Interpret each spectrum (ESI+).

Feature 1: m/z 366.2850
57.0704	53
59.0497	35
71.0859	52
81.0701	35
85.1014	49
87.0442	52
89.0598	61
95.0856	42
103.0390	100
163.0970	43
The ion is C18H40NO6+. Retention 315 s.
Peak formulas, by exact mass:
  57.0704 = C4H9+
  59.0497 = C3H7O+
  71.0859 = C5H11+
  81.0701 = C6H9+
  85.1014 = C6H13+
  87.0442 = C4H7O2+
  89.0598 = C4H9O2+
  95.0856 = C7H11+
  103.0390 = C4H7O3+
  163.0970 = C7H15O4+

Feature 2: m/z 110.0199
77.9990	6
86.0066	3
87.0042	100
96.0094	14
Unknown. Retention 316 s.

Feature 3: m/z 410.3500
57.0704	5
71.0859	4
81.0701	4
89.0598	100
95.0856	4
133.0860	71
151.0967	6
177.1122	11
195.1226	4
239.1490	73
Likely formula C21H44O6 ([M+NH4]+, ion C21H48NO6+). Likely class: Organooxygen compounds. Retention 319 s.
Chance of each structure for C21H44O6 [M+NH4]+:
  2-[2-[2-[2-(2-undecoxyethoxy)ethoxy]ethoxy]ethoxy]ethanol, CCCCCCCCCCCOCCOCCOCCOCCOCCO: 0.23
  CCCCCCCCCC(C)OCCOCCOCCOCCOCCO: 0.13
  none of these: 0.64
Peak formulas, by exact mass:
  57.0704 = C4H9+
  71.0859 = C5H11+
  151.0967 = C6H15O4+
  195.1226 = C8H19O5+
  239.1490 = C10H23O6+

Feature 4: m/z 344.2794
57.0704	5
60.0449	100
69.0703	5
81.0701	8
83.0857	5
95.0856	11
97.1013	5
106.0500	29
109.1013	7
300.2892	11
The ion is C19H38NO4+. Likely class: Carboxylic acids and derivatives. Retention 324 s.
Peak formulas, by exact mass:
  57.0704 = C4H9+
  60.0449 = C2H6NO+
  69.0703 = C5H9+
  81.0701 = C6H9+
  83.0857 = C6H11+
  95.0856 = C7H11+
  97.1013 = C7H13+
  106.0500 = C3H8NO3+
  109.1013 = C8H13+
  300.2892 = C18H38NO2+ (loss of CO2)

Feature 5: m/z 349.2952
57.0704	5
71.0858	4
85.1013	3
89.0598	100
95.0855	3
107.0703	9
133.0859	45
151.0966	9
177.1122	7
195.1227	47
Likely formula C19H40O5 ([M+H]+, ion C19H41O5+). Likely class: Organooxygen compounds. Retention 320 s.
Chance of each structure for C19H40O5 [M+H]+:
  2-[2-[2-(2-undecoxyethoxy)ethoxy]ethoxy]ethanol, CCCCCCCCCCCOCCOCCOCCOCCO: 0.30
  2-[2-[2-[2-(3-methyldecoxy)ethoxy]ethoxy]ethoxy]ethanol, CCCCCCCC(C)CCOCCOCCOCCOCCO: 0.06
  2-[2-[2-[2-(2-methyldecoxy)ethoxy]ethoxy]ethoxy]ethanol, CCCCCCCCC(C)COCCOCCOCCOCCO: 0.05
  2-[2-[2-[2-(9-methyldecoxy)ethoxy]ethoxy]ethoxy]ethanol, CC(C)CCCCCCCCOCCOCCOCCOCCO: 0.04
  2-[2-[2-[2-(4-methyldecoxy)ethoxy]ethoxy]ethoxy]ethanol, CCCCCCC(C)CCCOCCOCCOCCOCCO: 0.03
  none of these: 0.52
Peak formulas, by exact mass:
  57.0704 = C4H9+
  71.0858 = C5H11+
  107.0703 = C4H11O3+
  151.0966 = C6H15O4+
  195.1227 = C8H19O5+

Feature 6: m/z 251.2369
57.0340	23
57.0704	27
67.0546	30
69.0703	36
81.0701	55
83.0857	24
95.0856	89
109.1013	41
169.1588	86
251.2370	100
The ion is C17H31O+. Likely class: Organooxygen compounds. Retention 323 s.
Peak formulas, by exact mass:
  57.0340 = C3H5O+
  57.0704 = C4H9+
  67.0546 = C5H7+
  69.0703 = C5H9+
  81.0701 = C6H9+
  83.0857 = C6H11+
  95.0856 = C7H11+
  109.1013 = C8H13+
  169.1588 = C11H21O+ (loss of C6H10)
  251.2370 = C17H31O+ precursor

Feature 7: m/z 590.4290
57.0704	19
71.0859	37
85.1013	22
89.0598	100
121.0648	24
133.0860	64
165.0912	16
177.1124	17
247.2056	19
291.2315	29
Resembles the [M+NH4]+ spectrum of Nonoxynol-9 (CCCCCCCCCc1ccc(OCCOCCOCCOCCOCCOCCOCCOCCOCCO)cc1, m/z 634.4525); the precursor differs by -C2H4O. So [M+NH4]+ of C31H56O9. Treat the relationship as a lead only. Retention 323 s.
Peak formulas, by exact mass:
  57.0704 = C4H9+
  71.0859 = C5H11+
  85.1013 = C6H13+
  121.0648 = C8H9O+
  165.0912 = C10H13O2+
  247.2056 = C17H27O+
  291.2315 = C19H31O2+

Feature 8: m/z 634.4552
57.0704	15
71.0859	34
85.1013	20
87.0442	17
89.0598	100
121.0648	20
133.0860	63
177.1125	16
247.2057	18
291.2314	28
Level 2: Nonoxynol-9 | C33H60O10 | [M+NH4]+ | C(CO)OCCOCCOCCOCCOCCOCCOCCOCCOc1ccc(CCCCCCCCC)cc1. Class: Phenol ethers. Retention 323 s.
Peak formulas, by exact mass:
  57.0704 = C4H9+ (*CCCC)
  71.0859 = C5H11+ (*CCCCC)
  85.1013 = C6H13+ (*CCCCCC)
  87.0442 = C4H7O2+
  89.0598 = C4H9O2+ (*CCOCCO)
  121.0648 = C8H9O+
  177.1125 = C8H17O4+ (*CCOCCOCCOCCO)
  247.2057 = C17H27O+ (*CCOc1ccc(CCCCCCCCC)cc1)
  291.2314 = C19H31O2+ (*CCOCCOc1ccc(CCCCCCCCC)cc1)

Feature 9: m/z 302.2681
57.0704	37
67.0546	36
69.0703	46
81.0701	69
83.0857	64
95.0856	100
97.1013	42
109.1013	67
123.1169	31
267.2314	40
The ion is C17H36NO3+. Retention 321 s.
Peak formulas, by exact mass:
  57.0704 = C4H9+
  67.0546 = C5H7+
  69.0703 = C5H9+
  81.0701 = C6H9+
  83.0857 = C6H11+
  95.0856 = C7H11+
  97.1013 = C7H13+
  109.1013 = C8H13+
  123.1169 = C9H15+
  267.2314 = C17H31O2+ (loss of H2O + NH3)

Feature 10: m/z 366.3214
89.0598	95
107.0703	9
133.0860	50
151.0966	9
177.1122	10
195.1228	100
Likely formula C19H40O5 ([M+NH4]+, ion C19H44NO5+). Likely class: Organooxygen compounds. Retention 319 s.
Chance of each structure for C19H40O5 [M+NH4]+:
  2-[2-[2-(2-undecoxyethoxy)ethoxy]ethoxy]ethanol, CCCCCCCCCCCOCCOCCOCCOCCO: 0.49
  none of these: 0.51
Peak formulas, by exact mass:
  107.0703 = C4H11O3+
  151.0966 = C6H15O4+
  195.1228 = C8H19O5+

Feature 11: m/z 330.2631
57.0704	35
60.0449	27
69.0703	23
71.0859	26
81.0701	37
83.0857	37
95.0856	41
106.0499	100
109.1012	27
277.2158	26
The ion is C18H36NO4+. Retention 318 s.
Peak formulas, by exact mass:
  57.0704 = C4H9+
  69.0703 = C5H9+
  71.0859 = C5H11+
  81.0701 = C6H9+
  83.0857 = C6H11+
  95.0856 = C7H11+
  109.1012 = C8H13+
  277.2158 = C18H29O2+ (loss of 2 H2O + NH3)

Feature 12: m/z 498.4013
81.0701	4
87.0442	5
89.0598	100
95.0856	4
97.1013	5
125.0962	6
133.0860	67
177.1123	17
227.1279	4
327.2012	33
Likely formula C25H52O8 ([M+NH4]+, ion C25H56NO8+). Likely class: Organooxygen compounds. Retention 318 s.
Chance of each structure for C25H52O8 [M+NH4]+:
  CCCCCCCCCCCOCCOCCOCCOCCOCCOCCOCCO: 0.10
  CCCCCCCCCC(C)OCCOCCOCCOCCOCCOCCOCCO (in silico): 0.03
  none of these: 0.87
Peak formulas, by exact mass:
  87.0442 = C4H7O2+
  89.0598 = C4H9O2+
  95.0856 = C7H11+
  97.1013 = C7H13+
  177.1123 = C8H17O4+
  227.1279 = C12H19O4+
  327.2012 = C14H31O8+

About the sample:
Organism: Homo sapiens
MS platform: Q Exactive
Clinical group: healthy
Material: arm skin
Extract: ethanol-water (9:1)
Method: C18 positive ESI, Q Exactive
Dataset: Amerindians UrbanizationGradient
Accession: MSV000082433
